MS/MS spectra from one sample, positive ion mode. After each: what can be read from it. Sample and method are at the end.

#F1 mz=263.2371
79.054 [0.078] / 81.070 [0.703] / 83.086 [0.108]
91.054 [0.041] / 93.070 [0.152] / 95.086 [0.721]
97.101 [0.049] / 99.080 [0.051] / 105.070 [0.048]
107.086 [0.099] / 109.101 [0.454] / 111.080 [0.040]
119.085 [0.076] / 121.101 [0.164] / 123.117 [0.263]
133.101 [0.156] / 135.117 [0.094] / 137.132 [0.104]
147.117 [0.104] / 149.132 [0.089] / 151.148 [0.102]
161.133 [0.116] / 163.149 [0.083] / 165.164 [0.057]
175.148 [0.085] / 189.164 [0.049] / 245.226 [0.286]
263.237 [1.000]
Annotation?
Composition C18H31O+; not identified further. Class: Fatty Acyls. Confidence 1.00. RT = 10.9 min.
Peak formulas, by exact mass: 79.054 = C6H7+ (loss of C12H24O); 81.070 = C6H9+ (loss of C12H22O); 83.086 = C6H11+ (loss of C12H20O); 91.054 = C7H7+ (loss of C11H24O); 93.070 = C7H9+ (loss of C11H22O); 95.086 = C7H11+ (loss of C11H20O); 97.101 = C7H13+ (loss of C11H18O); 99.080 = C6H11O+ (loss of C12H20); 105.070 = C8H9+ (loss of C10H22O); 107.086 = C8H11+ (loss of C10H20O); 109.101 = C8H13+ (loss of C10H18O); 111.080 = C7H11O+ (loss of C11H20); 119.085 = C9H11+ (loss of C9H20O); 121.101 = C9H13+ (loss of C9H18O); 123.117 = C9H15+ (loss of C9H16O); 133.101 = C10H13+ (loss of C8H18O); 135.117 = C10H15+ (loss of C8H16O); 137.132 = C10H17+ (loss of C8H14O); 147.117 = C11H15+ (loss of C7H16O); 149.132 = C11H17+ (loss of C7H14O); 151.148 = C11H19+ (loss of C7H12O); 161.133 = C12H17+ (loss of C6H14O); 163.149 = C12H19+ (loss of C6H12O); 165.164 = C12H21+ (loss of C6H10O); 175.148 = C13H19+ (loss of C5H12O); 189.164 = C14H21+ (loss of C4H10O); 245.226 = C18H29+ (loss of H2O); 263.237 = C18H31O+ (precursor)

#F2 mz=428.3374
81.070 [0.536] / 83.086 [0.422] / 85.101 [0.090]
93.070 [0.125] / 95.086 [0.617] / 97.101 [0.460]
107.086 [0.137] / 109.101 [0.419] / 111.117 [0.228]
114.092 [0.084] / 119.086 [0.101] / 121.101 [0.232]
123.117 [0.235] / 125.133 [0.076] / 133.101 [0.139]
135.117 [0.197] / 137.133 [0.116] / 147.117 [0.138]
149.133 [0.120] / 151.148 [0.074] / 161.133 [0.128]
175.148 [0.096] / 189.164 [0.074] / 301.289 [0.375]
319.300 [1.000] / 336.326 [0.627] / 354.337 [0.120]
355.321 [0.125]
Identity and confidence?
Composition C24H46NO5+; not identified further. Confidence 0.96. RT = 10.9 min.
Peak formulas, by exact mass: 81.070 = C6H9+; 83.086 = C6H11+; 85.101 = C6H13+; 93.070 = C7H9+; 95.086 = C7H11+; 97.101 = C7H13+; 107.086 = C8H11+; 109.101 = C8H13+; 111.117 = C8H15+; 114.092 = C6H12NO+; 119.086 = C9H11+; 121.101 = C9H13+; 123.117 = C9H15+; 125.133 = C9H17+; 133.101 = C10H13+; 135.117 = C10H15+; 137.133 = C10H17+; 147.117 = C11H15+; 149.133 = C11H17+; 151.148 = C11H19+; 161.133 = C12H17+; 175.148 = C13H19+; 189.164 = C14H21+; 301.289 = C22H37+ (loss of C2H9NO5); 319.300 = C22H39O+ (loss of C2H7NO4); 336.326 = C22H42NO+ (loss of C2H4O4); 354.337 = C22H44NO2+ (loss of C2H2O3); 355.321 = C22H43O3+ (loss of C2H3NO2)

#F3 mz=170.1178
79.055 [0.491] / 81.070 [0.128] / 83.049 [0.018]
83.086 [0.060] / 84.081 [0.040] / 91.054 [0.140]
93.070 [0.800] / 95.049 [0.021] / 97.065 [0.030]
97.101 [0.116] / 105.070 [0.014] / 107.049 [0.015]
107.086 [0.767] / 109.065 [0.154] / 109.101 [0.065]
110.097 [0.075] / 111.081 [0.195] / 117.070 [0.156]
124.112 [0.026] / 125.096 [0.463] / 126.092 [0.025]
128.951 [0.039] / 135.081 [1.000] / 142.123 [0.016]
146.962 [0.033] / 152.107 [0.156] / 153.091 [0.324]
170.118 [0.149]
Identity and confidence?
Composition C9H16NO2+; not identified further. Confidence 1.00. RT = 10.7 min.
Peak formulas, by exact mass: 79.055 = C6H7+ (loss of C3H9NO2); 81.070 = C6H9+ (loss of C3H7NO2); 83.086 = C6H11+ (loss of C3H5NO2); 84.081 = C5H10N+ (loss of C4H6O2); 91.054 = C7H7+ (loss of C2H9NO2); 93.070 = C7H9+ (loss of C2H7NO2); 97.101 = C7H13+ (loss of C2H3NO2); 107.086 = C8H11+ (loss of CH5NO2); 109.065 = C7H9O+ (loss of C2H7NO); 109.101 = C8H13+ (loss of CH3NO2); 110.097 = C7H12N+ (loss of C2H4O2); 111.081 = C7H11O+ (loss of C2H5NO); 117.070 = C9H9+ (loss of 2 H2O + NH3); 125.096 = C8H13O+ (loss of CH3NO); 135.081 = C9H11O+ (loss of H2O + NH3); 152.107 = C9H14NO+ (loss of H2O); 153.091 = C9H13O2+ (loss of NH3); 170.118 = C9H16NO2+ (precursor)

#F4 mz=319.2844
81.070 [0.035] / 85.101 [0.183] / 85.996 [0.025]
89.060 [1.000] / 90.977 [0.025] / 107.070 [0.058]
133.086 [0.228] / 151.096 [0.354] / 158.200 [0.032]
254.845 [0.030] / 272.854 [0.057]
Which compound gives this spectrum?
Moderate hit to Triethylene Glycol Monododecyl Ether, CCCCCCCCCCCCOCCOCCOCCO; C18H38O4 as [M+H]+. The formula is firmer than the structure. The spectrum does not place double bonds or branches. RT = 10.9 min.
Peak formulas, by exact mass: 85.101 = C6H13+; 107.070 = C4H11O3+; 151.096 = C6H15O4+ (loss of C12H24)

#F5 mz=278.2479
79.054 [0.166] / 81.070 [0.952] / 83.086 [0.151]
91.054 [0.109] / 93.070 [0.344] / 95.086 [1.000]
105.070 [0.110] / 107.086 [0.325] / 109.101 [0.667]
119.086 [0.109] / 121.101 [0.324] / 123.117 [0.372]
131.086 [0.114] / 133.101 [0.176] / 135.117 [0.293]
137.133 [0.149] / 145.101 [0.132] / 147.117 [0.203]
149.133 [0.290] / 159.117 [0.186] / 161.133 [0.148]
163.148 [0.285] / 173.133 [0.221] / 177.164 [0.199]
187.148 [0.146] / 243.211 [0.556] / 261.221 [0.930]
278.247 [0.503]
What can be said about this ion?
Composition C18H32NO+; not identified further. Confidence 0.96. RT = 10.7 min.
Peak formulas, by exact mass: 79.054 = C6H7+ (loss of C12H25NO); 81.070 = C6H9+ (loss of C12H23NO); 83.086 = C6H11+ (loss of C12H21NO); 91.054 = C7H7+ (loss of C11H25NO); 93.070 = C7H9+ (loss of C11H23NO); 95.086 = C7H11+ (loss of C11H21NO); 105.070 = C8H9+ (loss of C10H23NO); 107.086 = C8H11+ (loss of C10H21NO); 109.101 = C8H13+ (loss of C10H19NO); 119.086 = C9H11+ (loss of C9H21NO); 121.101 = C9H13+ (loss of C9H19NO); 123.117 = C9H15+ (loss of C9H17NO); 131.086 = C10H11+ (loss of C8H21NO); 133.101 = C10H13+ (loss of C8H19NO); 135.117 = C10H15+ (loss of C8H17NO); 137.133 = C10H17+ (loss of C8H15NO); 145.101 = C11H13+ (loss of C7H19NO); 147.117 = C11H15+ (loss of C7H17NO); 149.133 = C11H17+ (loss of C7H15NO); 161.133 = C12H17+ (loss of C6H15NO); 163.148 = C12H19+ (loss of C6H13NO); 177.164 = C13H21+ (loss of C5H11NO); 243.211 = C18H27+ (loss of H2O + NH3); 261.221 = C18H29O+ (loss of NH3); 278.247 = C18H32NO+ (precursor)

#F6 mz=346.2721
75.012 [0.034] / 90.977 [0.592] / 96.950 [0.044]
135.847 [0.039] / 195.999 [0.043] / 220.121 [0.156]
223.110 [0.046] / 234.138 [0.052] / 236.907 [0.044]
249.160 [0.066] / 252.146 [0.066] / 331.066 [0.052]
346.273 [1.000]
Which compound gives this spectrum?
No annotation. RT = 10.7 min

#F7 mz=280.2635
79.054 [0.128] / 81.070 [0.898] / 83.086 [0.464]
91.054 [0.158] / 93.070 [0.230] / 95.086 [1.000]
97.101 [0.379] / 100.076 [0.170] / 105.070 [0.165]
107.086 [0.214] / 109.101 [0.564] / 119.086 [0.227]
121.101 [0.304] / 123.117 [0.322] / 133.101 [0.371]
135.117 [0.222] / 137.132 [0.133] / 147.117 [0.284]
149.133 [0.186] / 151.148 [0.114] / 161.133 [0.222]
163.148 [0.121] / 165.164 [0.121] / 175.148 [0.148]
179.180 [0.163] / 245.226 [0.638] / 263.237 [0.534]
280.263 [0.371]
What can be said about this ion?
Composition C18H34NO+; not identified further. Class: Fatty Acyls. Confidence 0.99. RT = 10.5 min.
Peak formulas, by exact mass: 79.054 = C6H7+; 81.070 = C6H9+ (loss of C12H25NO); 83.086 = C6H11+ (loss of C12H23NO); 91.054 = C7H7+ (loss of C11H27NO); 93.070 = C7H9+ (loss of C11H25NO); 95.086 = C7H11+ (loss of C11H23NO); 97.101 = C7H13+ (loss of C11H21NO); 100.076 = C5H10NO+ (loss of C13H24); 105.070 = C8H9+ (loss of C10H25NO); 107.086 = C8H11+ (loss of C10H23NO); 109.101 = C8H13+ (loss of C10H21NO); 119.086 = C9H11+ (loss of C9H23NO); 121.101 = C9H13+ (loss of C9H21NO); 123.117 = C9H15+ (loss of C9H19NO); 133.101 = C10H13+ (loss of C8H21NO); 135.117 = C10H15+ (loss of C8H19NO); 137.132 = C10H17+ (loss of C8H17NO); 147.117 = C11H15+ (loss of C7H19NO); 149.133 = C11H17+ (loss of C7H17NO); 151.148 = C11H19+ (loss of C7H15NO); 163.148 = C12H19+ (loss of C6H15NO); 165.164 = C12H21+ (loss of C6H13NO); 179.180 = C13H23+ (loss of C5H11NO); 245.226 = C18H29+ (loss of H2O + NH3); 263.237 = C18H31O+ (loss of NH3); 280.263 = C18H34NO+ (precursor)

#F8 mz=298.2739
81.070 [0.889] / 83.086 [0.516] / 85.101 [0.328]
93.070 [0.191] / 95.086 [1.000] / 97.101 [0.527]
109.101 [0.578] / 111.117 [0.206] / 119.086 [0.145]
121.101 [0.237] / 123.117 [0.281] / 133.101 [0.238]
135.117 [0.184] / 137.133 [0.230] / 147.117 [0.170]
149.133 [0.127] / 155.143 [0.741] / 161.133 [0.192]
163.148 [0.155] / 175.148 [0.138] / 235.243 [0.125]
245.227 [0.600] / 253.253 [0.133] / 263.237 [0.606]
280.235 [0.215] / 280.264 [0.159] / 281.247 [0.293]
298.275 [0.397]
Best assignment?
Composition C18H36NO2+; not identified further. Class: Fatty Acyls. Confidence 1.00. RT = 10.5 min.
Peak formulas, by exact mass: 81.070 = C6H9+; 83.086 = C6H11+; 85.101 = C6H13+; 93.070 = C7H9+; 95.086 = C7H11+; 97.101 = C7H13+; 109.101 = C8H13+ (loss of C10H23NO2); 111.117 = C8H15+ (loss of C10H21NO2); 119.086 = C9H11+ (loss of C9H25NO2); 121.101 = C9H13+ (loss of C9H23NO2); 123.117 = C9H15+ (loss of C9H21NO2); 133.101 = C10H13+ (loss of C8H23NO2); 135.117 = C10H15+ (loss of C8H21NO2); 137.133 = C10H17+ (loss of C8H19NO2); 147.117 = C11H15+ (loss of C7H21NO2); 149.133 = C11H17+ (loss of C7H19NO2); 155.143 = C10H19O+ (loss of C8H17NO); 161.133 = C12H17+ (loss of C6H19NO2); 163.148 = C12H19+ (loss of C6H17NO2); 235.243 = C17H31+ (loss of CH5NO2); 245.227 = C18H29+ (loss of 2 H2O + NH3); 253.253 = C17H33O+ (loss of CH3NO); 263.237 = C18H31O+ (loss of H2O + NH3); 280.264 = C18H34NO+ (loss of H2O); 281.247 = C18H33O2+ (loss of NH3); 298.275 = C18H36NO2+ (precursor)

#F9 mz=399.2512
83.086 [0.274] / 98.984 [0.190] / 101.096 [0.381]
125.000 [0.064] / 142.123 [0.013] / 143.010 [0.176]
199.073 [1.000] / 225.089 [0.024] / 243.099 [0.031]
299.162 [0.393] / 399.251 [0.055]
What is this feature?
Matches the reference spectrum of Tri(butoxyethyl)phosphate. Formula C18H39O7P, ion [M+H]+, structure CCCCOCCOP(=O)(OCCOCCCC)OCCOCCCC. Class: Organic acids and derivatives / Organic phosphoric acids and derivatives. RT = 10.4 min.
Peak formulas, by exact mass: 83.086 = C6H11+; 98.984 = H4O4P+; 101.096 = C6H13O+ (*CCOCCCC); 125.000 = C2H6O4P+; 143.010 = C2H8O5P+; 199.073 = C6H16O5P+; 225.089 = C8H18O5P+ (loss of C10H22O2); 243.099 = C8H20O6P+ (loss of C10H20O); 299.162 = C12H28O6P+ (*OP(=O)(OCCOCCCC)OCCOCCCC); 399.251 = C18H40O7P+ (precursor)

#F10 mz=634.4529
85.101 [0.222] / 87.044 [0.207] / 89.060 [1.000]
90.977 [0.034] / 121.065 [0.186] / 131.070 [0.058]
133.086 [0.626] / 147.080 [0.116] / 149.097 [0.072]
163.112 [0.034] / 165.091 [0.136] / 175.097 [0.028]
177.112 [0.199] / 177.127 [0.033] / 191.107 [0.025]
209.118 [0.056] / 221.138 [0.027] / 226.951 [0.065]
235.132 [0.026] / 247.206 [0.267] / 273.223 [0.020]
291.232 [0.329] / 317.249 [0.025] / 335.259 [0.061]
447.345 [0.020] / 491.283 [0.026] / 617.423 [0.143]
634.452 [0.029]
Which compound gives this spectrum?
[M+NH4]+ of Nonoxynol-9 (C33H60O10); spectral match. CCCCCCCCCc1ccc(OCCOCCOCCOCCOCCOCCOCCOCCOCCO)cc1. Belongs to Phenol ethers. RT = 10.7 min.
Peak formulas, by exact mass: 85.101 = C6H13+ (*CCCCCC); 87.044 = C4H7O2+; 89.060 = C4H9O2+ (*CCOCCO); 121.065 = C8H9O+; 131.070 = C6H11O3+; 133.086 = C6H13O3+ (*CCOCCOCCO); 147.080 = C10H11O+; 149.097 = C10H13O+; 163.112 = C11H15O+; 165.091 = C10H13O2+; 175.097 = C8H15O4+; 177.112 = C8H17O4+ (*CCOCCOCCOCCO); 191.107 = C12H15O2+; 209.118 = C12H17O3+; 221.138 = C10H21O5+ (*CCOCCOCCOCCOCCO); 247.206 = C17H27O+ (*CCOc1ccc(CCCCCCCCC)cc1); 273.223 = C19H29O+; 291.232 = C19H31O2+ (*CCOCCOc1ccc(CCCCCCCCC)cc1); 335.259 = C21H35O3+ (*CCOCCOCCOc1ccc(CCCCCCCCC)cc1); 491.283 = C24H43O10+ (*c1ccc(OCCOCCOCCOCCOCCOCCOCCOCCOCCO)cc1); 617.423 = C33H61O10+ (loss of NH3); 634.452 = C33H64NO10+ (precursor)

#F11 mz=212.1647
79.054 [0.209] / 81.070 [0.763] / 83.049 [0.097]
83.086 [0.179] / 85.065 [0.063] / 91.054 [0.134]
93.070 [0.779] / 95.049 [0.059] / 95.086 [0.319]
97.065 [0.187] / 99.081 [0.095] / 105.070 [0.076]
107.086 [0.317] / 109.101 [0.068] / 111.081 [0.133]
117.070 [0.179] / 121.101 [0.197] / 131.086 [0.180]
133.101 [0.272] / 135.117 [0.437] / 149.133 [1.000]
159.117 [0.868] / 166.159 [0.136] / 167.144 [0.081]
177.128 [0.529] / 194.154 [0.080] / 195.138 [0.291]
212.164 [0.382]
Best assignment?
Composition C12H22NO2+; not identified further. Confidence 1.00. RT = 10.6 min.
Peak formulas, by exact mass: 79.054 = C6H7+ (loss of C6H15NO2); 81.070 = C6H9+ (loss of C6H13NO2); 83.049 = C5H7O+ (loss of C7H15NO); 83.086 = C6H11+ (loss of C6H11NO2); 85.065 = C5H9O+ (loss of C7H13NO); 91.054 = C7H7+ (loss of C5H15NO2); 93.070 = C7H9+ (loss of C5H13NO2); 95.049 = C6H7O+ (loss of C6H15NO); 95.086 = C7H11+ (loss of C5H11NO2); 97.065 = C6H9O+ (loss of C6H13NO); 99.081 = C6H11O+ (loss of C6H11NO); 105.070 = C8H9+ (loss of C4H13NO2); 107.086 = C8H11+ (loss of C4H11NO2); 109.101 = C8H13+ (loss of C4H9NO2); 111.081 = C7H11O+ (loss of C5H11NO); 117.070 = C9H9+ (loss of C3H13NO2); 121.101 = C9H13+ (loss of C3H9NO2); 131.086 = C10H11+ (loss of C2H11NO2); 133.101 = C10H13+ (loss of C2H9NO2); 135.117 = C10H15+ (loss of C2H7NO2); 149.133 = C11H17+ (loss of CH5NO2); 159.117 = C12H15+ (loss of 2 H2O + NH3); 166.159 = C11H20N+ (loss of CH2O2); 167.144 = C11H19O+ (loss of CH3NO); 177.128 = C12H17O+ (loss of H2O + NH3); 194.154 = C12H20NO+ (loss of H2O); 195.138 = C12H19O2+ (loss of NH3); 212.164 = C12H22NO2+ (precursor)

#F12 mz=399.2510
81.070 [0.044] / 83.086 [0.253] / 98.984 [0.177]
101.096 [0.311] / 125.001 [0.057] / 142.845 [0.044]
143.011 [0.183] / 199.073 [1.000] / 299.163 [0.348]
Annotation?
Level 2: Tri(butoxyethyl)phosphate | C18H39O7P | [M+H]+ | CCCCOCCOP(=O)(OCCOCCCC)OCCOCCCC. Belongs to Organic acids and derivatives > Organic phosphoric acids and derivatives. RT = 10.9 min.
Peak formulas, by exact mass: 83.086 = C6H11+; 98.984 = H4O4P+; 101.096 = C6H13O+; 125.001 = C2H6O4P+; 143.011 = C2H8O5P+; 199.073 = C6H16O5P+; 299.163 = C12H28O6P+ (loss of C6H12O)

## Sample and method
Source given for the study: environmental samples
Acquired on: Q Exactive
Study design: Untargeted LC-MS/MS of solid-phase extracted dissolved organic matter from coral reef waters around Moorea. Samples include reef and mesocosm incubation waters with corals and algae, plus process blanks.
Extract: solid-phase extraction (PPL)
Material: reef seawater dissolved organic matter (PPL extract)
Setting: coral reef, Moorea
Data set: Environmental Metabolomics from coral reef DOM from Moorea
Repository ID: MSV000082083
